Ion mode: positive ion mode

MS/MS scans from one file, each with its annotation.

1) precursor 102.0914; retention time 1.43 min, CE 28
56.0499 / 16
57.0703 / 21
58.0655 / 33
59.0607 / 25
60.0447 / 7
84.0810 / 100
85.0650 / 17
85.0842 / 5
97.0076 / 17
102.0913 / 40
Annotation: Ion formula C5H12NO+; adduct and structure open. Possibly formed in the source.
Assigned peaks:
- 102.0913 C5H12NO+ precursor
- 85.0650 C5H9O+ (loss of NH3)
- 84.0810 C5H10N+ (loss of H2O)
- 60.0447 C2H6NO+ (loss of C3H6)
- 58.0655 C3H8N+ (loss of C2H4O)
- 57.0703 C4H9+ (loss of CH3NO)
- 56.0499 C3H6N+ (loss of C2H6O)

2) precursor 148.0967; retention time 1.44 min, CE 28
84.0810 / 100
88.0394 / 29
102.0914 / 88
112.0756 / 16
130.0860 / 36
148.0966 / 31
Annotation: Ion formula C6H14NO3+; adduct and structure open.
Assigned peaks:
- 148.0966 C6H14NO3+ precursor
- 130.0860 C6H12NO2+ (loss of H2O)
- 112.0756 C6H10NO+ (loss of 2 H2O)
- 102.0914 C5H12NO+ (loss of CH2O2)
- 88.0394 C3H6NO2+ (loss of C3H8O)
- 84.0810 C5H10N+ (loss of CH2O2 + H2O)

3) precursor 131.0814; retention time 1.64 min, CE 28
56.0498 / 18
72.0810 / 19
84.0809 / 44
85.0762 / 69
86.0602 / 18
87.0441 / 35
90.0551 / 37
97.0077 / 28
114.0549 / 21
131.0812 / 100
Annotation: Ion formula C5H11N2O2+; adduct and structure open. Likely class: Carboxylic acids and derivatives.
Assigned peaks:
- 131.0812 C5H11N2O2+ precursor
- 114.0549 C5H8NO2+ (loss of NH3)
- 90.0551 C3H8NO2+ (loss of C2H3N)
- 87.0441 C4H7O2+ (loss of CH4N2)
- 86.0602 C4H8NO+ (loss of CH3NO)
- 85.0762 C4H9N2+ (loss of CH2O2)
- 72.0810 C4H10N+ (loss of CHNO2)
- 56.0498 C3H6N+ (loss of C2H5NO2)

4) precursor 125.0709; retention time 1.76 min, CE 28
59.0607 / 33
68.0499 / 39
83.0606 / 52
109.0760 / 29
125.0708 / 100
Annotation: Ion C6H9N2O+, likely [M+H]+ of C6H8N2O; structure open.
Assigned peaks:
- 125.0708 C6H9N2O+ precursor
- 83.0606 C4H7N2+ (loss of C2H2O)
- 68.0499 C4H6N+ (loss of C2H3NO)
- 59.0607 C2H7N2+ (loss of C4H2O)

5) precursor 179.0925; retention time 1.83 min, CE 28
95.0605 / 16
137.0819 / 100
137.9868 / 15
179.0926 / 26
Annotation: Ion C8H11N4O+, likely [M+H]+ of C8H10N4O; structure open.
Candidates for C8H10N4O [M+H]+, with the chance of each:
- Cc1nc(N)nc2c1CCC(=O)N2, p=0.10
- other, p=0.90
Assigned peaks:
- 179.0926 C8H11N4O+ precursor
- 137.0819 C6H9N4+ (loss of C2H2O)
- 95.0605 C5H7N2+ (loss of C3H4N2O)

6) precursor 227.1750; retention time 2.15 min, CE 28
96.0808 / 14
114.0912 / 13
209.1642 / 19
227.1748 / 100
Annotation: Ion formula C12H23N2O2+; adduct and structure open.
Assigned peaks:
- 227.1748 C12H23N2O2+ precursor
- 209.1642 C12H21N2O+ (loss of H2O)
- 114.0912 C6H12NO+
- 96.0808 C6H10N+

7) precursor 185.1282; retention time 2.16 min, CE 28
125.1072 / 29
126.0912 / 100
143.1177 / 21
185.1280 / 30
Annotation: Ion formula C9H17N2O2+; adduct and structure open.
Candidates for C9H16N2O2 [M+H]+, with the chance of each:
- N-[3-(2-oxopyrrolidin-1-yl)propyl]acetamide, CC(=O)NCCCN1CCCC1=O, p=0.46
- other, p=0.54
Assigned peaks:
- 185.1280 C9H17N2O2+ precursor
- 143.1177 C7H15N2O+ (loss of C2H2O)
- 126.0912 C7H12NO+ (loss of C2H5NO)
- 125.1072 C7H13N2+ (loss of C2H4O2)

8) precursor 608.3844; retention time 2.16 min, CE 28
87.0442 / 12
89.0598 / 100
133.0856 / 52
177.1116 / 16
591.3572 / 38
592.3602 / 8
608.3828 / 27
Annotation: [M+NH4]+ of C26H54O14. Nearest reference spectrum HO-PEG13-OH, OCCOCCOCCOCCOCCOCCOCCOCCOCCOCCOCCOCCOCCO; the fit is partial, so an isomer is as likely.
Assigned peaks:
- 608.3828 C26H58NO14+ precursor
- 177.1116 C8H17O4+
- 133.0856 C6H13O3+
- 89.0598 C4H9O2+
- 87.0442 C4H7O2+

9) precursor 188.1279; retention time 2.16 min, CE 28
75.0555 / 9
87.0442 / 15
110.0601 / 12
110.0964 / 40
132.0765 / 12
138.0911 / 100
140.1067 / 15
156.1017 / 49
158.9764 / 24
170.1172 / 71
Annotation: Ion C9H18NO3+, likely [M+H]+ of C9H17NO3; structure open.
Assigned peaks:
- 170.1172 C9H16NO2+ (loss of H2O)
- 156.1017 C8H14NO2+ (loss of CH4O)
- 140.1067 C8H14NO+ (loss of CH4O2)
- 138.0911 C8H12NO+ (loss of CH6O2)
- 110.0964 C7H12N+ (loss of C2H6O3)
- 110.0601 C6H8NO+ (loss of C3H10O2)
- 87.0442 C4H7O2+

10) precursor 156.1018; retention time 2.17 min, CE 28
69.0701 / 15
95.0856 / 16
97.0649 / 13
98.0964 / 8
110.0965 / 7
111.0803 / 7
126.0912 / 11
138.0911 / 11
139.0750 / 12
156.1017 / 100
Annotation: Ion formula C8H14NO2+; adduct and structure open.
Assigned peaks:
- 156.1017 C8H14NO2+ precursor
- 139.0750 C8H11O2+ (loss of NH3)
- 138.0911 C8H12NO+ (loss of H2O)
- 126.0912 C7H12NO+ (loss of CH2O)
- 111.0803 C7H11O+ (loss of CH3NO)
- 110.0965 C7H12N+ (loss of CH2O2)
- 98.0964 C6H12N+ (loss of C2H2O2)
- 97.0649 C6H9O+ (loss of C2H5NO)
- 95.0856 C7H11+ (loss of CH3NO2)
- 69.0701 C5H9+ (loss of C3H5NO2)

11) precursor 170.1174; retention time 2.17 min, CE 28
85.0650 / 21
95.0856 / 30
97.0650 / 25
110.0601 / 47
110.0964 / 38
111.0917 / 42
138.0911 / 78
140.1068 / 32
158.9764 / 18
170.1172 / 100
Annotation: Ion formula C9H16NO2+; adduct and structure open.
Assigned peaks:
- 170.1172 C9H16NO2+ precursor
- 140.1068 C8H14NO+ (loss of CH2O)
- 138.0911 C8H12NO+ (loss of CH4O)
- 110.0964 C7H12N+ (loss of C2H4O2)
- 110.0601 C6H8NO+ (loss of C3H8O)
- 97.0650 C6H9O+ (loss of C3H7NO)
- 95.0856 C7H11+ (loss of C2H5NO2)
- 85.0650 C5H9O+ (loss of C4H7NO)

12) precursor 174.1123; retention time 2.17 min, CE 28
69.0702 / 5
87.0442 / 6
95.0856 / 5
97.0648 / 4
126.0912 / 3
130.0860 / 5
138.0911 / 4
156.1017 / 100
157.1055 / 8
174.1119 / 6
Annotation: Ion C8H16NO3+, likely [M+H]+ of C8H15NO3; structure open.
Assigned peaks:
- 174.1119 C8H16NO3+ precursor
- 156.1017 C8H14NO2+ (loss of H2O)
- 138.0911 C8H12NO+ (loss of 2 H2O)
- 130.0860 C6H12NO2+ (loss of C2H4O)
- 97.0648 C6H9O+ (loss of C2H7NO2)
- 95.0856 C7H11+ (loss of CH5NO3)
- 87.0442 C4H7O2+ (loss of C4H9NO)
- 69.0702 C5H9+

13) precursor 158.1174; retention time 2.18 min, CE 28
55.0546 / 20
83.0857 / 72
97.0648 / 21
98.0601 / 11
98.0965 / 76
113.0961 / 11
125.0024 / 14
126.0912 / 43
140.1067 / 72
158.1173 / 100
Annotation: Ion formula C8H16NO2+; adduct and structure open.
Assigned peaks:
- 158.1173 C8H16NO2+ precursor
- 140.1067 C8H14NO+ (loss of H2O)
- 126.0912 C7H12NO+ (loss of CH4O)
- 113.0961 C7H13O+ (loss of CH3NO)
- 98.0965 C6H12N+ (loss of C2H4O2)
- 98.0601 C5H8NO+ (loss of C3H8O)
- 97.0648 C6H9O+ (loss of C2H7NO)
- 83.0857 C6H11+ (loss of C2H5NO2)
- 55.0546 C4H7+

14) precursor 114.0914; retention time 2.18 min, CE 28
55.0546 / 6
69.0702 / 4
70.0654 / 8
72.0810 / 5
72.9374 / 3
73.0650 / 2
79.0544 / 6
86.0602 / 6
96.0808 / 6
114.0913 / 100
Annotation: Ion formula C6H12NO+; adduct and structure open.
Assigned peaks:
- 114.0913 C6H12NO+ precursor
- 96.0808 C6H10N+ (loss of H2O)
- 86.0602 C4H8NO+ (loss of C2H4)
- 79.0544 C6H7+ (loss of H2O + NH3)
- 73.0650 C4H9O+ (loss of C2H3N)
- 72.0810 C4H10N+ (loss of C2H2O)
- 70.0654 C4H8N+ (loss of C2H4O)
- 69.0702 C5H9+ (loss of CH3NO)
- 55.0546 C4H7+ (loss of C2H5NO)

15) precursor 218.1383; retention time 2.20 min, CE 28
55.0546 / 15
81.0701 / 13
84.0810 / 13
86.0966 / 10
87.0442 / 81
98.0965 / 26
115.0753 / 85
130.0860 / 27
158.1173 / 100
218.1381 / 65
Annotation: Ion formula C10H20NO4+; adduct and structure open.
Assigned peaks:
- 218.1381 C10H20NO4+ precursor
- 158.1173 C8H16NO2+ (loss of C2H4O2)
- 130.0860 C6H12NO2+ (loss of C4H8O2)
- 115.0753 C6H11O2+
- 98.0965 C6H12N+
- 87.0442 C4H7O2+
- 86.0966 C5H12N+
- 84.0810 C5H10N+
- 81.0701 C6H9+
- 55.0546 C4H7+

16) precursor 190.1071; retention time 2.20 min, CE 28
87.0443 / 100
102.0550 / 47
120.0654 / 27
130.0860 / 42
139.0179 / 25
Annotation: Ion formula C8H16NO4+; adduct and structure open.
Assigned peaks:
- 130.0860 C6H12NO2+ (loss of C2H4O2)
- 120.0654 C4H10NO3+ (loss of C4H6O)
- 102.0550 C4H8NO2+ (loss of C4H8O2)
- 87.0443 C4H7O2+

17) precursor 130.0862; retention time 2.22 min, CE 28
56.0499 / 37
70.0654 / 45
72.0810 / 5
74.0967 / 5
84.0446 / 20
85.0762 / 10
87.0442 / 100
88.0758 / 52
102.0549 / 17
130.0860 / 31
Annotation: Ion formula C6H12NO2+; adduct and structure open.
Assigned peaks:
- 130.0860 C6H12NO2+ precursor
- 102.0549 C4H8NO2+ (loss of C2H4)
- 88.0758 C4H10NO+ (loss of C2H2O)
- 87.0442 C4H7O2+ (loss of C2H5N)
- 84.0446 C4H6NO+ (loss of C2H6O)
- 74.0967 C4H12N+ (loss of C2O2)
- 72.0810 C4H10N+ (loss of C2H2O2)
- 70.0654 C4H8N+ (loss of C2H4O2)
- 56.0499 C3H6N+ (loss of C3H6O2)

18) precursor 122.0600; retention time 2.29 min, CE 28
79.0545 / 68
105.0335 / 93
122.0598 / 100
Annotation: Ion formula C7H8NO+; adduct and structure open.
Assigned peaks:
- 122.0598 C7H8NO+ precursor
- 105.0335 C7H5O+ (loss of NH3)
- 79.0545 C6H7+ (loss of HNCO)

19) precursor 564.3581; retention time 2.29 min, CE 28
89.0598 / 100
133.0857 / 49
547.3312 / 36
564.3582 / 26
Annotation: Best structure, with high confidence: dodecaethylene glycol, OCCOCCOCCOCCOCCOCCOCCOCCOCCOCCOCCOCCO (C24H50O13, [M+NH4]+).
Candidates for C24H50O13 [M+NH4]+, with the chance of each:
- dodecaethylene glycol, OCCOCCOCCOCCOCCOCCOCCOCCOCCOCCOCCOCCO, p=0.95
- other, p=0.05
Assigned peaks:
- 564.3582 C24H54NO13+ precursor
- 547.3312 C24H51O13+ (loss of NH3)
- 133.0857 C6H13O3+
- 89.0598 C4H9O2+

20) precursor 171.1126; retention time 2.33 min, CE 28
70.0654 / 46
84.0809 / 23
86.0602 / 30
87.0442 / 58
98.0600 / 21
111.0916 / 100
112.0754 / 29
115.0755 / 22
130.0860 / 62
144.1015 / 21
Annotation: Ion formula C8H15N2O2+; adduct and structure open.
Assigned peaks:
- 144.1015 C7H14NO2+ (loss of HCN)
- 130.0860 C6H12NO2+ (loss of C2H3N)
- 115.0755 C6H11O2+ (loss of C2H4N2)
- 112.0754 C6H10NO+ (loss of C2H5NO)
- 111.0916 C6H11N2+ (loss of C2H4O2)
- 98.0600 C5H8NO+ (loss of C3H7NO)
- 87.0442 C4H7O2+ (loss of C4H8N2)
- 86.0602 C4H8NO+ (loss of C4H7NO)
- 84.0809 C5H10N+ (loss of C3H5NO2)
- 70.0654 C4H8N+

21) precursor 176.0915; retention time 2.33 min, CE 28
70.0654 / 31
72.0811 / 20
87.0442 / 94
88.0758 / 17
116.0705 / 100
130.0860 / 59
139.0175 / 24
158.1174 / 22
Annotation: Ion C7H14NO4+, likely [M+H]+ of C7H13NO4; structure open.
Candidates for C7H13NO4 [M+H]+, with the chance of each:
- CC(CC(=O)O)NC(C)C(=O)O, p=0.21
- 2-(1-carboxyethylamino)-2-methylpropanoic acid, CC(NC(C)(C)C(=O)O)C(=O)O, p=0.05
- other, p=0.74
Assigned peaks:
- 130.0860 C6H12NO2+ (loss of CH2O2)
- 116.0705 C5H10NO2+ (loss of C2H4O2)
- 88.0758 C4H10NO+ (loss of C3H4O3)
- 87.0442 C4H7O2+ (loss of C3H7NO2)
- 72.0811 C4H10N+
- 70.0654 C4H8N+

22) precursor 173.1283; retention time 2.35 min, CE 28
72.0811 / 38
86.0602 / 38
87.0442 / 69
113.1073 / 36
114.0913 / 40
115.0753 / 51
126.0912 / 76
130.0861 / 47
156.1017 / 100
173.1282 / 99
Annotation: Ion formula C8H17N2O2+; adduct and structure open.
Assigned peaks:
- 173.1282 C8H17N2O2+ precursor
- 156.1017 C8H14NO2+ (loss of NH3)
- 130.0861 C6H12NO2+ (loss of C2H5N)
- 126.0912 C7H12NO+ (loss of CH5NO)
- 115.0753 C6H11O2+ (loss of C2H6N2)
- 114.0913 C6H12NO+ (loss of C2H5NO)
- 113.1073 C6H13N2+ (loss of C2H4O2)
- 87.0442 C4H7O2+ (loss of C4H10N2)
- 86.0602 C4H8NO+ (loss of C4H9NO)
- 72.0811 C4H10N+

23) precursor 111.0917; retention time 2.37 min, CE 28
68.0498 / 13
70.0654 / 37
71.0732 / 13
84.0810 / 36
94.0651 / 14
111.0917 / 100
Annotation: Ion formula C6H11N2+; adduct and structure open.
Assigned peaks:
- 111.0917 C6H11N2+ precursor
- 94.0651 C6H8N+ (loss of NH3)
- 84.0810 C5H10N+ (loss of HCN)
- 70.0654 C4H8N+ (loss of C2H3N)
- 68.0498 C4H6N+ (loss of C2H5N)

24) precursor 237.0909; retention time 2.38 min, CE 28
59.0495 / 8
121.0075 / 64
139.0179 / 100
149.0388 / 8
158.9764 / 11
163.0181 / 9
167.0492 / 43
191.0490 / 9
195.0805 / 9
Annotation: No confident match or formula.

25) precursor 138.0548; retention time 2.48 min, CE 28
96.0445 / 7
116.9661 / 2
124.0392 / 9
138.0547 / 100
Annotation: Ion formula C7H8NO2+; adduct and structure open.
Assigned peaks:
- 138.0547 C7H8NO2+ precursor
- 124.0392 C6H6NO2+ (loss of CH2)
- 96.0445 C5H6NO+ (loss of C2H2O)

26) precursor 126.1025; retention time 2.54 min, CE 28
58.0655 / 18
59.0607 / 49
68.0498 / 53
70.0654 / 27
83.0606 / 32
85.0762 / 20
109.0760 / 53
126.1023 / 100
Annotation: Ion formula C6H12N3+; adduct and structure open.
Assigned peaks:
- 126.1023 C6H12N3+ precursor
- 109.0760 C6H9N2+ (loss of NH3)
- 85.0762 C4H9N2+ (loss of C2H3N)
- 83.0606 C4H7N2+ (loss of C2H5N)
- 70.0654 C4H8N+ (loss of C2H4N2)
- 68.0498 C4H6N+ (loss of C2H6N2)
- 59.0607 C2H7N2+ (loss of C4H5N)
- 58.0655 C3H8N+ (loss of C3H4N2)

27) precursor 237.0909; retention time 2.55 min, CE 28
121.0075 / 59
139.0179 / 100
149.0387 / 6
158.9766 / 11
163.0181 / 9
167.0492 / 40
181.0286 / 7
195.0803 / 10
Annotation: Unassigned.

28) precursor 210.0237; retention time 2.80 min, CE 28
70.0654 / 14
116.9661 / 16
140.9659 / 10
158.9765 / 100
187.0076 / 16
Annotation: Not annotated.

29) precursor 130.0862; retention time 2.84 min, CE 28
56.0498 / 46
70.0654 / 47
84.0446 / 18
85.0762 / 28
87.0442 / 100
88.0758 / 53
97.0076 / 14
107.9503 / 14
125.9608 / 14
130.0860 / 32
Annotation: Ion formula C6H12NO2+; adduct and structure open.
Candidates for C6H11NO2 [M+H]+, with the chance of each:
- CC(=O)N1CCOCC1, p=0.15
- other, p=0.85
Assigned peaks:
- 130.0860 C6H12NO2+ precursor
- 88.0758 C4H10NO+ (loss of C2H2O)
- 87.0442 C4H7O2+ (loss of C2H5N)
- 84.0446 C4H6NO+ (loss of C2H6O)
- 70.0654 C4H8N+ (loss of C2H4O2)
- 56.0498 C3H6N+ (loss of C3H6O2)

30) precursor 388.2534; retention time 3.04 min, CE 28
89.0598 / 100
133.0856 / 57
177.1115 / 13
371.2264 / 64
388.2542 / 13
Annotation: Best structure, with high confidence: Octaethylene glycol, OCCOCCOCCOCCOCCOCCOCCOCCO (C16H34O9, [M+NH4]+). Likely class: Organooxygen compounds.
Candidates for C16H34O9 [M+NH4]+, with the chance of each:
- Octaethylene glycol, OCCOCCOCCOCCOCCOCCOCCOCCO, p=0.92
- other, p=0.08
Assigned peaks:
- 388.2542 C16H38NO9+ precursor
- 371.2264 C16H35O9+ (loss of NH3)
- 177.1115 C8H17O4+
- 133.0856 C6H13O3+
- 89.0598 C4H9O2+

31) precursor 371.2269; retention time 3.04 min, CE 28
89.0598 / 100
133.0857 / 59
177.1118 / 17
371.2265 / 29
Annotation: Best structure, with high confidence: Octaethylene glycol, OCCOCCOCCOCCOCCOCCOCCOCCO (C16H34O9, [M+H]+). Likely class: Organooxygen compounds.
Candidates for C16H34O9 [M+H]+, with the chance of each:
- Octaethylene glycol, OCCOCCOCCOCCOCCOCCOCCOCCO, p=0.92
- other, p=0.08
Assigned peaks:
- 371.2265 C16H35O9+ precursor
- 177.1118 C8H17O4+
- 133.0857 C6H13O3+
- 89.0598 C4H9O2+

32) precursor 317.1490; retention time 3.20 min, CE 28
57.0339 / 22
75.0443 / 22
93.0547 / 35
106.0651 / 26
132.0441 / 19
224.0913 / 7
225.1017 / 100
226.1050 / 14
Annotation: Ion C17H21N2O4+, likely [M+H]+ of C17H20N2O4; structure open. Likely class: Benzene and substituted derivatives.
Assigned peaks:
- 225.1017 C14H13N2O+ (loss of C3H8O3)
- 224.0913 C11H14NO4+ (loss of C6H7N)
- 132.0441 C8H6NO+
- 106.0651 C7H8N+
- 93.0547 C3H9O3+
- 75.0443 C3H7O2+
- 57.0339 C3H5O+

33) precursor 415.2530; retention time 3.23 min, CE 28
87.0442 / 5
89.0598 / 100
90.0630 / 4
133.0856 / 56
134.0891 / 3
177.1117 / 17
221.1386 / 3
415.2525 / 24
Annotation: C18H38O10, [M+H]+: Nonaethylene glycol or an isomer (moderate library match). OCCOCCOCCOCCOCCOCCOCCOCCOCCO.
Assigned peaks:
- 415.2525 C18H39O10+ precursor
- 221.1386 C10H21O5+
- 177.1117 C8H17O4+
- 133.0856 C6H13O3+
- 89.0598 C4H9O2+
- 87.0442 C4H7O2+

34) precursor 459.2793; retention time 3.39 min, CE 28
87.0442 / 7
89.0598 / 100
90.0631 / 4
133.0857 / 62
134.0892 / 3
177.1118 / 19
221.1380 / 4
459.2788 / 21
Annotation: Level 3: C20H42O11 | [M+H]+ | decaethylene glycol or isomer | C(COCCOCCOCCOCCOCCO)OCCOCCOCCOCCO.
Assigned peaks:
- 459.2788 C20H43O11+ precursor
- 221.1380 C10H21O5+
- 177.1118 C8H17O4+
- 133.0857 C6H13O3+
- 89.0598 C4H9O2+
- 87.0442 C4H7O2+

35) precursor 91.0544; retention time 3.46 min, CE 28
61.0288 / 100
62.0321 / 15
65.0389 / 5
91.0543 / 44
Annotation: Not annotated.

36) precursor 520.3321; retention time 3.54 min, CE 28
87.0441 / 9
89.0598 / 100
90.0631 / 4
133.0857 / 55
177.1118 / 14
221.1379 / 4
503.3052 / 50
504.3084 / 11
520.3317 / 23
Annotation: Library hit: undecaethylene glycol; C22H46O12; [M+NH4]+; C(COCCOCCO)OCCOCCOCCOCCOCCOCCOCCOCCO. Stereochemistry is not determined.
Assigned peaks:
- 520.3317 C22H50NO12+ precursor
- 503.3052 C22H47O12+ (loss of NH3)
- 221.1379 C10H21O5+
- 177.1118 C8H17O4+
- 133.0857 C6H13O3+
- 89.0598 C4H9O2+
- 87.0441 C4H7O2+

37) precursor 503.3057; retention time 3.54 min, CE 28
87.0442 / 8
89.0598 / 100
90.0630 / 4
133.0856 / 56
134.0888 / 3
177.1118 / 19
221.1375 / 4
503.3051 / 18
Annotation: Level 2: undecaethylene glycol | C22H46O12 | [M+H]+ | OCCOCCOCCOCCOCCOCCOCCOCCOCCOCCOCCO Regioisomers cannot be ruled out by MS2. May be an in-source fragment of 36.
Assigned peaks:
- 503.3051 C22H47O12+ precursor
- 221.1375 C10H21O5+
- 177.1118 C8H17O4+
- 133.0856 C6H13O3+
- 89.0598 C4H9O2+
- 87.0442 C4H7O2+

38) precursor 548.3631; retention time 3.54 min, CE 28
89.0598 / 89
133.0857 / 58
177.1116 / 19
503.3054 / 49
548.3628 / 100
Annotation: Ion C24H54NO12+, likely [M+NH4]+ of C24H50O12; structure open.
Candidates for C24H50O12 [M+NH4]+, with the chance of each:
- CCOCCOCCOCCOCCOCCOCCOCCOCCOCCOCCOCCO (in silico), p=0.08
- OCCOCCOCCOCCOCCCCOCCOCCOCCOCCOCCOCCO (in silico), p=0.03
- other, p=0.89
Assigned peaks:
- 548.3628 C24H54NO12+ precursor
- 503.3054 C22H47O12+ (loss of C2H7N)
- 177.1116 C8H17O4+
- 133.0857 C6H13O3+
- 89.0598 C4H9O2+
